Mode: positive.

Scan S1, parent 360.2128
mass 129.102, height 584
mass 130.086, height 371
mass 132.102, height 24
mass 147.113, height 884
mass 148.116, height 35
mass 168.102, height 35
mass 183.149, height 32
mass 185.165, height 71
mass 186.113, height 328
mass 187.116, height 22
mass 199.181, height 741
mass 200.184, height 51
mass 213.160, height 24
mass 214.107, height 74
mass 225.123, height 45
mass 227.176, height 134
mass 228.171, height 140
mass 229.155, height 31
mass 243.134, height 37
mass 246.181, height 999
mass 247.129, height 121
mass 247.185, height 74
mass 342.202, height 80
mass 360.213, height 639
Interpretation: C16H30N3O6+; most likely C16H29N3O6 as [M+H]+. No structure assigned. RT 59 s.
Assigned peaks: 360.213 precursor; 342.202 C16H28N3O5+ (loss of H2O); 247.129 C10H19N2O5+ (loss of C6H11NO); 246.181 C11H24N3O3+ (loss of C5H6O3); 228.171 C11H22N3O2+ (loss of C5H8O4); 227.176 C12H23N2O2+ (loss of C4H7NO4); 225.123 C11H17N2O3+ (loss of C5H13NO3); 214.107 C10H16NO4+ (loss of C6H14N2O2); 199.181 C11H23N2O+ (loss of C5H7NO5); 186.113 C9H16NO3+ (loss of C7H14N2O3); 185.165 C10H21N2O+ (loss of C6H9NO5); 147.113 C6H15N2O2+; 130.086 C6H12NO2+

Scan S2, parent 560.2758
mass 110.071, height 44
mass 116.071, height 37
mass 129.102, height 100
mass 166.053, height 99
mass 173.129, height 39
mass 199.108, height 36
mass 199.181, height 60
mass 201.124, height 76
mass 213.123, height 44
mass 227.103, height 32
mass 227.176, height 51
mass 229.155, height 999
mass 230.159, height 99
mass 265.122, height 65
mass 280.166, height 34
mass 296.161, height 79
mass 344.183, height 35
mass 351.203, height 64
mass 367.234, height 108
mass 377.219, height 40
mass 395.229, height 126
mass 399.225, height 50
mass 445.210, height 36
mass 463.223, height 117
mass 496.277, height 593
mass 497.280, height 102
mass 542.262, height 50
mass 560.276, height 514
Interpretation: C24H42N5O8S+; most likely C24H41N5O8S as [M+H]+. No structure assigned. Class: Polypeptides. RT 45 s.
Assigned peaks: 560.276 precursor; 496.277 C23H38N5O7+ (loss of CH4OS); 463.223 C19H35N4O7S+ (loss of C5H7NO); 399.225 C18H31N4O6+ (loss of C6H11NO2S); 395.229 C19H31N4O5+ (loss of C5H11NO3S); 296.161 C14H22N3O4+; 229.155 C11H21N2O3+; 227.176 C12H23N2O2+; 213.123 C10H17N2O3+; 201.124 C9H17N2O3+; 199.181 C11H23N2O+; 166.053 C5H12NO3S+; 110.071 C5H8N3+
Candidates for C24H41N5O8S [M+H]+, with the chance of each: CC(C)C(NC(=O)C(NC(=O)C1CCCN1C(=O)C1CCCN1)C(C)O)C(=O)NC(CCS(C)=O)C(=O)O (in silico) 0.15; other 0.85

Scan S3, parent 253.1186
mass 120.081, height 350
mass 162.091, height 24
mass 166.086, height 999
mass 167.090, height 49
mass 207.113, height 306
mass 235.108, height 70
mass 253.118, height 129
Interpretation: Formula C12H16N2O4, ion [M+H]+. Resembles Ser-phe (NC(CO)C(=O)NC(Cc1ccccc1)C(=O)O) but not peak for peak; possibly an isomer. Class: Organic acids and derivatives > Carboxylic acids and derivatives. RT 49 s.
Assigned peaks: 253.118 precursor; 235.108 C12H15N2O3+ (loss of H2O); 207.113 C11H15N2O2+ (loss of CH2O2); 166.086 C9H12NO2+ (loss of C3H5NO2); 162.091 C10H12NO+ (loss of C2H5NO3)

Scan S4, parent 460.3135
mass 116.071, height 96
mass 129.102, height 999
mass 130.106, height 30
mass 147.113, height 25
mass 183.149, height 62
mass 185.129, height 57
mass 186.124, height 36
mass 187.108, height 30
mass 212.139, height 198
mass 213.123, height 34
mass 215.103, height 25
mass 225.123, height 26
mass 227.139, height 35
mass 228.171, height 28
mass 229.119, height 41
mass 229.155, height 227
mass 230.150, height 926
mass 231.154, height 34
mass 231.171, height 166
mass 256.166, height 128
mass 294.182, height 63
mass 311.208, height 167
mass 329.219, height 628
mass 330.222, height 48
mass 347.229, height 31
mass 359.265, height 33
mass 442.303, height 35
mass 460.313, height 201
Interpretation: C21H42N5O6+; most likely C21H41N5O6 as [M+H]+. No structure assigned. RT 54 s.
Assigned peaks: 460.313 precursor; 329.219 C15H29N4O4+ (loss of C6H13NO2); 311.208 C15H27N4O3+ (loss of C6H15NO3); 256.166 C12H22N3O3+; 231.171 C11H23N2O3+; 230.150 C10H20N3O3+; 229.155 C11H21N2O3+; 229.119 C10H17N2O4+; 212.139 C10H18N3O2+; 185.129 C9H17N2O2+; 183.149 C10H19N2O+; 116.071 C5H10NO2+

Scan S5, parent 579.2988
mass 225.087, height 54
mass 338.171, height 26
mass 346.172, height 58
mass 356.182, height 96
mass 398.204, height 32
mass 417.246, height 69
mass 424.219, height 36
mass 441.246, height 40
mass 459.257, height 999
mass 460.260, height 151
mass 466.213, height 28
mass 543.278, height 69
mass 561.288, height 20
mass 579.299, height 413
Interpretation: Unknown. RT 64 s.

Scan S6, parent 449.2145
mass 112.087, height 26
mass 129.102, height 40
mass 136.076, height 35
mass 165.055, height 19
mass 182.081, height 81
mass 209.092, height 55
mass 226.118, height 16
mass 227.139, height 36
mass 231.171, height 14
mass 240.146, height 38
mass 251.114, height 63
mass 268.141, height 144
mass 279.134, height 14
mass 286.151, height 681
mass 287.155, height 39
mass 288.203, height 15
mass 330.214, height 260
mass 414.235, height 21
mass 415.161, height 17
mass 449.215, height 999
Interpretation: C20H29N6O6+; most likely C20H28N6O6 as [M+H]+. No structure assigned. RT 52 s.
Assigned peaks: 449.215 precursor; 286.151 C11H20N5O4+ (loss of C9H9NO2); 268.141 C11H18N5O3+ (loss of C9H11NO3); 251.114 C11H15N4O3+ (loss of C9H14N2O3); 240.146 C10H18N5O2+; 227.139 C11H19N2O3+; 209.092 C10H13N2O3+; 182.081 C9H12NO3+; 136.076 C8H10NO+

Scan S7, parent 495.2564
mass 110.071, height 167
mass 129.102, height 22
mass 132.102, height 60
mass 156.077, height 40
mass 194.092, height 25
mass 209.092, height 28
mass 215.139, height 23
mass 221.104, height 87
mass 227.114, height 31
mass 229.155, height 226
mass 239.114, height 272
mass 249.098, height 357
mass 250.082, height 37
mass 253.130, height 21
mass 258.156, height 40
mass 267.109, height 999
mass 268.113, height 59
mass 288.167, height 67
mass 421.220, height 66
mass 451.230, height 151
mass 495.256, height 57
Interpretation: C22H35N6O7+; most likely C22H34N6O7 as [M+H]+. No structure assigned. Class: Polypeptides. RT 46 s.
Assigned peaks: 495.256 precursor; 451.230 C20H31N6O6+ (loss of C2H4O); 421.220 C19H29N6O5+ (loss of C3H6O2); 288.167 C11H22N5O4+; 267.109 C11H15N4O4+; 249.098 C11H13N4O3+; 239.114 C10H15N4O3+; 229.155 C11H21N2O3+; 221.104 C10H13N4O2+; 132.102 C6H14NO2+; 110.071 C5H8N3+

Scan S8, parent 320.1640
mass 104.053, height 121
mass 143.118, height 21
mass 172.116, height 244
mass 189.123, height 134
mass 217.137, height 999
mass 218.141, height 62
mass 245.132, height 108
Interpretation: C13H26N3O4S+; most likely C13H25N3O4S as [M+H]+. No structure assigned. Class: Carboxylic acids and derivatives. RT 62 s.
Assigned peaks: 245.132 C11H21N2O2S+ (loss of C2H5NO2); 217.137 C10H21N2OS+ (loss of C3H5NO3); 189.123 C8H17N2O3+ (loss of C5H9NOS); 172.116 C9H18NS+ (loss of C4H8N2O4); 104.053 C4H10NS+
Candidates for C13H25N3O4S [M+H]+, with the chance of each: Met-Leu-Gly, CSCCC(N)C(=O)NC(CC(C)C)C(=O)NCC(=O)O 0.11; Met-Ile-Gly, CCC(C)C(NC(=O)C(N)CCSC)C(=O)NCC(=O)O 0.08; other 0.81

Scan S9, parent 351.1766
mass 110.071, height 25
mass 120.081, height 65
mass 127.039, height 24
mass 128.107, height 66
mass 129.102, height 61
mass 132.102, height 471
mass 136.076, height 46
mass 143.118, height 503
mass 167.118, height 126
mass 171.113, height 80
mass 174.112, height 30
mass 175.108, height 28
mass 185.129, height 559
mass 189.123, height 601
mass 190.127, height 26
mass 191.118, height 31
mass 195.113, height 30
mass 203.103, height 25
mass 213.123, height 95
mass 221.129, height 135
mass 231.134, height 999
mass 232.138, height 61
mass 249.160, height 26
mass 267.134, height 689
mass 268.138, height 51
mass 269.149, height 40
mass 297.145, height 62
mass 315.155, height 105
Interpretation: C14H27N2O8+; most likely C14H26N2O8 as [M+H]+. No structure assigned. RT 47 s.
Assigned peaks: 315.155 C14H23N2O6+ (loss of 2 H2O); 297.145 C14H21N2O5+ (loss of 3 H2O); 267.134 C13H19N2O4+ (loss of CH8O4); 231.134 C10H19N2O4+ (loss of C4H8O4); 221.129 C12H17N2O2+ (loss of C2H10O6); 213.123 C10H17N2O3+ (loss of C4H10O5); 189.123 C8H17N2O3+ (loss of C6H10O5); 185.129 C9H17N2O2+ (loss of C5H10O6); 171.113 C8H15N2O2+ (loss of C6H12O6); 167.118 C9H15N2O+ (loss of C5H12O7); 143.118 C7H15N2O+; 136.076 C8H10NO+; 132.102 C6H14NO2+; 128.107 C7H14NO+

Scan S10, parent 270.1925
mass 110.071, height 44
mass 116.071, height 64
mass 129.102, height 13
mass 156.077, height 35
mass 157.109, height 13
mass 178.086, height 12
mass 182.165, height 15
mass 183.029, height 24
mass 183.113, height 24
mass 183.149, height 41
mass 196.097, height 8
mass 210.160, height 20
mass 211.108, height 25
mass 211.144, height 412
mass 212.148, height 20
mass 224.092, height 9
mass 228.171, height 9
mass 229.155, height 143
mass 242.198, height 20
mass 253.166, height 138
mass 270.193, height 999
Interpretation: C12H24N5O2+; most likely C12H23N5O2 as [M+H]+. No structure assigned. Class: Carboxylic acids and derivatives. RT 54 s.
Assigned peaks: 270.193 precursor; 253.166 C12H21N4O2+ (loss of NH3); 242.198 C11H24N5O+ (loss of CO); 211.144 C11H19N2O2+ (loss of CH5N3); 210.160 C11H20N3O+ (loss of CH4N2O); 183.149 C10H19N2O+ (loss of C2H5N3O); 183.113 C9H15N2O2+ (loss of C3H9N3); 156.077 C6H10N3O2+ (loss of C6H14N2); 116.071 C5H10NO2+ (loss of C7H14N4); 110.071 C5H8N3+ (loss of C7H16N2O2)
Candidates for C12H23N5O2 [M+H]+, with the chance of each: cyclo(L-Leu-Arg), CC(C)CC1NC(=O)C(CCCNC(=N)N)NC1=O 0.42; CCC(C)C1NC(=O)C(CCCNC(=N)N)NC1=O (in silico) 0.04; other 0.54

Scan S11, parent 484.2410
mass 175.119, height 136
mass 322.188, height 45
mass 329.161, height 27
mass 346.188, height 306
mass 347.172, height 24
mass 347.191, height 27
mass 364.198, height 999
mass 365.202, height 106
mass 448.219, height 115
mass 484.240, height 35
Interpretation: Not annotated. RT 55 s.

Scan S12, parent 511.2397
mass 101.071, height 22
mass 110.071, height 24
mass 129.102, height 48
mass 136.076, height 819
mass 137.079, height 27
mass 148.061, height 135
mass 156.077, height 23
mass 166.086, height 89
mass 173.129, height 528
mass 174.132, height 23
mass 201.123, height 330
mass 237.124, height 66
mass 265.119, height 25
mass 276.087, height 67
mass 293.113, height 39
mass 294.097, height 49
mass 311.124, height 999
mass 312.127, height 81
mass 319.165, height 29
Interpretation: C23H35N4O9+; most likely C23H34N4O9 as [M+H]+. No structure assigned. Class: Polypeptides. RT 57 s.
Assigned peaks: 311.124 C14H19N2O6+; 294.097 C14H16NO6+; 276.087 C14H14NO5+; 237.124 C12H17N2O3+; 201.123 C9H17N2O3+; 173.129 C8H17N2O2+; 166.086 C9H12NO2+; 148.061 C5H10NO4+; 136.076 C8H10NO+

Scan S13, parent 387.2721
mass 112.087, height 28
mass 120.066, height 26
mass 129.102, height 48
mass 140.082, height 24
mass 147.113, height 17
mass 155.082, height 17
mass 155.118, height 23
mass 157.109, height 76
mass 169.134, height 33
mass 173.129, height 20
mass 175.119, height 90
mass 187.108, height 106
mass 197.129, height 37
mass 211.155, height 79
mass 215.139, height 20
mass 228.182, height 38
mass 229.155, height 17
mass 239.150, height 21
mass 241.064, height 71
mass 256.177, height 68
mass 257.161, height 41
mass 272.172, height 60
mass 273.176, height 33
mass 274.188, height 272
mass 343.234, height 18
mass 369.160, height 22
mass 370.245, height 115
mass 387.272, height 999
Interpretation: C17H35N6O4+; most likely C17H34N6O4 as [M+H]+. No structure assigned. Class: Polypeptides. RT 45 s.
Assigned peaks: 387.272 precursor; 370.245 C17H32N5O4+ (loss of NH3); 343.234 C16H31N4O4+ (loss of CH4N2); 274.188 C11H24N5O3+ (loss of C6H11NO); 272.172 C11H22N5O3+ (loss of C6H13NO); 257.161 C11H21N4O3+ (loss of C6H14N2O); 256.177 C11H22N5O2+ (loss of C6H13NO2); 239.150 C11H19N4O2+ (loss of C6H16N2O2); 229.155 C11H21N2O3+ (loss of C6H14N4O); 228.182 C10H22N5O+ (loss of C7H13NO3); 215.139 C10H19N2O3+ (loss of C7H16N4O); 211.155 C10H19N4O+ (loss of C7H16N2O3); 197.129 C10H17N2O2+ (loss of C7H18N4O2); 187.108 C8H15N2O3+; 175.119 C6H15N4O2+; 173.129 C8H17N2O2+; 169.134 C9H17N2O+; 157.109 C6H13N4O+; 155.118 C8H15N2O+; 155.082 C7H11N2O2+; 147.113 C6H15N2O2+; 140.082 C6H10N3O+; 112.087 C5H10N3+

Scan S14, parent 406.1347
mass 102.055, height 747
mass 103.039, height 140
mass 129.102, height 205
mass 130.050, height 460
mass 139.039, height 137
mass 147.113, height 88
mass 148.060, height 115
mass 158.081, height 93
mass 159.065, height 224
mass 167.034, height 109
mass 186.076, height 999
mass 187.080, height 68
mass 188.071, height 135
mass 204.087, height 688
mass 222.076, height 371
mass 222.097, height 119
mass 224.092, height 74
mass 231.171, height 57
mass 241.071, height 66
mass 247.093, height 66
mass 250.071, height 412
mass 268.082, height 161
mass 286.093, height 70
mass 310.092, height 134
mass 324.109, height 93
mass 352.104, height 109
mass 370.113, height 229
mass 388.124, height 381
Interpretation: The ion is C16H24NO11+. Class: Carboxylic acids and derivatives. RT 65 s.
Assigned peaks: 388.124 C16H22NO10+ (loss of H2O); 370.113 C16H20NO9+ (loss of 2 H2O); 352.104 C16H18NO8+ (loss of 3 H2O); 324.109 C15H18NO7+ (loss of CH6O4); 310.092 C14H16NO7+ (loss of C2H8O4); 286.093 C12H16NO7+ (loss of C4H8O4); 268.082 C12H14NO6+ (loss of C4H10O5); 241.071 C11H13O6+ (loss of C5H11NO5); 224.092 C11H14NO4+ (loss of C5H10O7); 222.097 C8H16NO6+ (loss of C8H8O5); 222.076 C11H12NO4+ (loss of C5H12O7); 204.087 C8H14NO5+; 188.071 C11H10NO2+; 186.076 C8H12NO4+; 167.034 C8H7O4+; 159.065 C7H11O4+; 158.081 C7H12NO3+; 148.060 C5H10NO4+; 139.039 C7H7O3+; 130.050 C5H8NO3+; 103.039 C4H7O3+; 102.055 C4H8NO2+

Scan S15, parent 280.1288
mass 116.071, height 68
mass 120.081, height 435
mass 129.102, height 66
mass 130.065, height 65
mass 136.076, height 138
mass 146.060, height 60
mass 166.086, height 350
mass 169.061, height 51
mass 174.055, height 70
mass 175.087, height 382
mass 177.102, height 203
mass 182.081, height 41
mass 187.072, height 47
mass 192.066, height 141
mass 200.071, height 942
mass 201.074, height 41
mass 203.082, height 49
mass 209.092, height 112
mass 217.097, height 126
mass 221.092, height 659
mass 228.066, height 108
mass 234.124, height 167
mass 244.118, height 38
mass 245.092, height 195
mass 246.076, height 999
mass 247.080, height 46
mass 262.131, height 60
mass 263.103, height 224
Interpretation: C13H17N3O4, [M+H]+: asparaginyl-phenylalanine or an isomer (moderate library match). NC(=O)CC(N)C(=O)NC(Cc1ccccc1)C(=O)O. (Carboxylic acids and derivatives). RT 52 s.
Assigned peaks: 263.103 C13H15N2O4+ (loss of NH3); 245.092 C13H13N2O3+ (loss of H2O + NH3); 234.124 C12H16N3O2+ (loss of CH2O2); 221.092 C11H13N2O3+ (loss of C2H5NO); 217.097 C12H13N2O2+ (loss of CH5NO2); 203.082 C11H11N2O2+ (loss of C2H7NO2); 200.071 C12H10NO2+ (loss of CH8N2O2); 177.102 C10H13N2O+ (loss of C3H5NO3); 175.087 C10H11N2O+ (loss of C3H7NO3); 166.086 C9H12NO2+ (loss of C4H6N2O2); 130.065 C9H8N+ (loss of C4H10N2O4)

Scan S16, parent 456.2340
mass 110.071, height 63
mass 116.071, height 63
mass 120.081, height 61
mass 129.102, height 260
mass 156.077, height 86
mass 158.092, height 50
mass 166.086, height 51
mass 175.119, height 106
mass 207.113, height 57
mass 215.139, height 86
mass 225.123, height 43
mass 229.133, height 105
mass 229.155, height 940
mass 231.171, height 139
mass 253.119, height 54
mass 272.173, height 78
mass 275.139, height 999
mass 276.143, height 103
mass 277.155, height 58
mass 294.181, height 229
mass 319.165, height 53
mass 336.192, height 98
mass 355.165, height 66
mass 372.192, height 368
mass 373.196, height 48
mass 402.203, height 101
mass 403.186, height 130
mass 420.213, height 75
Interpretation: C21H34N3O8+; most likely C21H33N3O8 as [M+H]+. No structure assigned. Class: Carboxylic acids and derivatives. RT 48 s.
Assigned peaks: 420.213 C21H30N3O6+ (loss of 2 H2O); 403.186 C21H27N2O6+ (loss of 2 H2O + NH3); 402.203 C21H28N3O5+ (loss of 3 H2O); 372.192 C20H26N3O4+ (loss of CH8O4); 355.165 C20H23N2O4+ (loss of CH11NO4); 336.192 C17H26N3O4+ (loss of C4H8O4); 319.165 C17H23N2O4+ (loss of C4H11NO4); 294.181 C15H24N3O3+ (loss of C6H10O5); 277.155 C15H21N2O3+ (loss of C6H13NO5); 275.139 C15H19N2O3+ (loss of C6H15NO5); 253.119 C12H17N2O4+; 231.171 C11H23N2O3+; 229.155 C11H21N2O3+; 229.133 C14H17N2O+; 225.123 C11H17N2O3+; 215.139 C10H19N2O3+; 207.113 C11H15N2O2+; 166.086 C9H12NO2+; 158.092 C6H12N3O2+; 156.077 C6H10N3O2+; 116.071 C5H10NO2+; 110.071 C5H8N3+

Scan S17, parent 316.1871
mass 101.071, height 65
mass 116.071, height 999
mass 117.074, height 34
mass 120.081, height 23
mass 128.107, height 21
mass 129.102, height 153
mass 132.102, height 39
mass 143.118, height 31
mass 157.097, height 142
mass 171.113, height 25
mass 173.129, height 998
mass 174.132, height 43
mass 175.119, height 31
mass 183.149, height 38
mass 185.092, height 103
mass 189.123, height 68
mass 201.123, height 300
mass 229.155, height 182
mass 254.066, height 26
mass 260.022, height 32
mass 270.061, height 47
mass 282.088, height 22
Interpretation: C14H26N3O5+; most likely C14H25N3O5 as [M+H]+. No structure assigned. Class: Carboxylic acids and derivatives. RT 62 s.
Assigned peaks: 229.155 C11H21N2O3+ (loss of C3H5NO2); 201.123 C9H17N2O3+ (loss of C5H9NO2); 189.123 C8H17N2O3+ (loss of C6H9NO2); 185.092 C8H13N2O3+ (loss of C6H13NO2); 173.129 C8H17N2O2+ (loss of C6H9NO3); 157.097 C7H13N2O2+ (loss of C7H13NO3); 116.071 C5H10NO2+; 101.071 C4H9N2O+

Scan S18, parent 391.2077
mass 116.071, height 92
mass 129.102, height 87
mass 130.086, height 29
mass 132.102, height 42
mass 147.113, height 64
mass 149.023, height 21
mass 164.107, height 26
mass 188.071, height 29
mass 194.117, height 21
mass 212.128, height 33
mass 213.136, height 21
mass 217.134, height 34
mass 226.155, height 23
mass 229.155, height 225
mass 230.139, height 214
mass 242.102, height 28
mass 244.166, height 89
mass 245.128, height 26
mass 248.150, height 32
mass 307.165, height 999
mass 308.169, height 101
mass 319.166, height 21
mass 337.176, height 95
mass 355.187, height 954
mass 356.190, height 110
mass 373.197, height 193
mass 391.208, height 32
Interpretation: Best ion formula, uncertain: C17H31N2O8+. RT 63 s.
Assigned peaks: 391.208 precursor; 373.197 C17H29N2O7+ (loss of H2O); 355.187 C17H27N2O6+ (loss of 2 H2O); 337.176 C17H25N2O5+ (loss of 3 H2O); 307.165 C16H23N2O4+ (loss of CH8O4); 230.139 C11H20NO4+ (loss of C6H11NO4); 229.155 C11H21N2O3+ (loss of C6H10O5); 147.113 C6H15N2O2+; 132.102 C6H14NO2+; 116.071 C5H10NO2+

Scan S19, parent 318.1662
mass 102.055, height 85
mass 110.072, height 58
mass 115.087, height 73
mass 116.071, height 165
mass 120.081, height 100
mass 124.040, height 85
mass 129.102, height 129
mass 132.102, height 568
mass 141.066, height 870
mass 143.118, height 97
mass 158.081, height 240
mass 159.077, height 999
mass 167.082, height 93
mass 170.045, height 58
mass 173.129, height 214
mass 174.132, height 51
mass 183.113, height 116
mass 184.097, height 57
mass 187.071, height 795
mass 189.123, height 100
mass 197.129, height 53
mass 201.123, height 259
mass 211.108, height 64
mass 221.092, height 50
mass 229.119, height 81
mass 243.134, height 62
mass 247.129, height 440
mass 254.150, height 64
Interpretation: C13H24N3O6+; most likely C13H23N3O6 as [M+H]+. No structure assigned. RT 53 s.
Assigned peaks: 254.150 C12H20N3O3+ (loss of CH2O2 + H2O); 247.129 C10H19N2O5+ (loss of C3H5NO); 243.134 C11H19N2O4+ (loss of C2H5NO2); 229.119 C10H17N2O4+ (loss of C3H7NO2); 221.092 C11H13N2O3+ (loss of C2H11NO3); 211.108 C10H15N2O3+ (loss of C3H9NO3); 201.123 C9H17N2O3+ (loss of C4H7NO3); 197.129 C10H17N2O2+ (loss of C3H7NO4); 189.123 C8H17N2O3+ (loss of C5H7NO3); 187.071 C7H11N2O4+ (loss of C6H13NO2); 184.097 C9H14NO3+ (loss of C4H10N2O3); 183.113 C9H15N2O2+ (loss of C4H9NO4); 173.129 C8H17N2O2+ (loss of C5H7NO4); 170.045 C7H8NO4+ (loss of C6H16N2O2); 167.082 C8H11N2O2+ (loss of C5H13NO4); 159.077 C6H11N2O3+ (loss of C7H13NO3); 158.081 C7H12NO3+ (loss of C6H12N2O3); 143.118 C7H15N2O+ (loss of C6H9NO5); 141.066 C6H9N2O2+ (loss of C7H15NO4); 132.102 C6H14NO2+ (loss of C7H10N2O4); 124.040 C6H6NO2+ (loss of C7H18N2O4); 116.071 C5H10NO2+; 115.087 C5H11N2O+; 110.072 C5H8N3+; 102.055 C4H8NO2+

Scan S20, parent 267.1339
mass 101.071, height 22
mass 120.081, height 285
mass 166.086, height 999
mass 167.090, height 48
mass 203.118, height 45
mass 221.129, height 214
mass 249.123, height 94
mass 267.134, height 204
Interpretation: The ion is C13H19N2O4+. Class: Carboxylic acids and derivatives. Possibly formed in the source. RT 58 s.
Assigned peaks: 267.134 precursor; 249.123 C13H17N2O3+ (loss of H2O); 221.129 C12H17N2O2+ (loss of CH2O2); 203.118 C12H15N2O+ (loss of CH2O2 + H2O); 166.086 C9H12NO2+ (loss of C4H7NO2)

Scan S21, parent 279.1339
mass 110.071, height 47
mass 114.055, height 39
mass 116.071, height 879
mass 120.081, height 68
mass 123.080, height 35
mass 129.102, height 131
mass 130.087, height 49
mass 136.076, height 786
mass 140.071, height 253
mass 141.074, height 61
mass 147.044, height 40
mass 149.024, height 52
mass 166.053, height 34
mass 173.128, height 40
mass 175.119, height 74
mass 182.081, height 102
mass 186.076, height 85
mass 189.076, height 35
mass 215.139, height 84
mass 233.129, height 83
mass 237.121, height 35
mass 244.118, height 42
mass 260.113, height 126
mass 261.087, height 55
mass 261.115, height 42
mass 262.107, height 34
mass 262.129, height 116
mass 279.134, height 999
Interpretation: C14H19N2O4+; most likely C14H18N2O4 as [M+H]+. No structure assigned. Class: Carboxylic acids and derivatives. RT 45 s.
Assigned peaks: 279.134 precursor; 233.129 C13H17N2O2+ (loss of CH2O2); 186.076 C8H12NO4+ (loss of C6H7N); 182.081 C9H12NO3+ (loss of C5H7NO); 149.024 C8H5O3+ (loss of C6H14N2O); 147.044 C9H7O2+ (loss of C5H12N2O2); 140.071 C7H10NO2+ (loss of C7H9NO2); 136.076 C8H10NO+ (loss of C6H9NO3); 130.087 C6H12NO2+ (loss of C8H7NO2); 123.080 C8H11O+ (loss of C6H8N2O3); 116.071 C5H10NO2+ (loss of C9H9NO2); 114.055 C5H8NO2+ (loss of C9H11NO2)
Candidates for C14H18N2O4 [M+H]+, with the chance of each: tyrosyl-proline, NC(Cc1ccc(O)cc1)C(=O)N1CCCC1C(=O)O 0.11; other 0.89

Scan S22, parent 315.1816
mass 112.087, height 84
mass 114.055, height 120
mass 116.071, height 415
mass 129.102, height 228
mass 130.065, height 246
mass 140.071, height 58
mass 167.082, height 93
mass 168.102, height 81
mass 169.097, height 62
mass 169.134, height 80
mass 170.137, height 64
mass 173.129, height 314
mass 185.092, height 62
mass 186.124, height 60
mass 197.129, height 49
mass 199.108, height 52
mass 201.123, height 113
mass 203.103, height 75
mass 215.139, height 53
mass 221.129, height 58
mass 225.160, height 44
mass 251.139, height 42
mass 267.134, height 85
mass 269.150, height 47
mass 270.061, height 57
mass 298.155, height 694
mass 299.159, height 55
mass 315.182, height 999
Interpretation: Best ion formula, uncertain: C17H23N4O2+. RT 46 s.
Assigned peaks: 315.182 precursor; 298.155 C17H20N3O2+ (loss of NH3); 221.129 C12H17N2O2+ (loss of C5H6N2); 197.129 C10H17N2O2+ (loss of C7H6N2); 186.124 C8H16N3O2+ (loss of C9H7N); 173.129 C8H17N2O2+ (loss of C9H6N2); 169.134 C9H17N2O+ (loss of C8H6N2O); 169.097 C8H13N2O2+ (loss of C9H10N2); 168.102 C9H14NO2+ (loss of C8H9N3); 167.082 C8H11N2O2+ (loss of C9H12N2); 140.071 C7H10NO2+ (loss of C10H13N3); 130.065 C9H8N+ (loss of C8H15N3O2); 116.071 C5H10NO2+ (loss of C12H13N3); 114.055 C5H8NO2+; 112.087 C5H10N3+

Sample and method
Sample origin: Mitsuaria sp. BK037
Acquired on: Q Exactive
Study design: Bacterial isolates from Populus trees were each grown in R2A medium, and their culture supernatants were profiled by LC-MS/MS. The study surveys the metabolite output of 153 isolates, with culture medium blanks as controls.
Run details: material: culture supernatant; extract: methanol-water (1:1); medium: R2A; method: C18 reverse phase, positive mode, Q Exactive; strain: Mitsuaria sp. BK037
Title: Populus trees 153 microbial isolates
MassIVE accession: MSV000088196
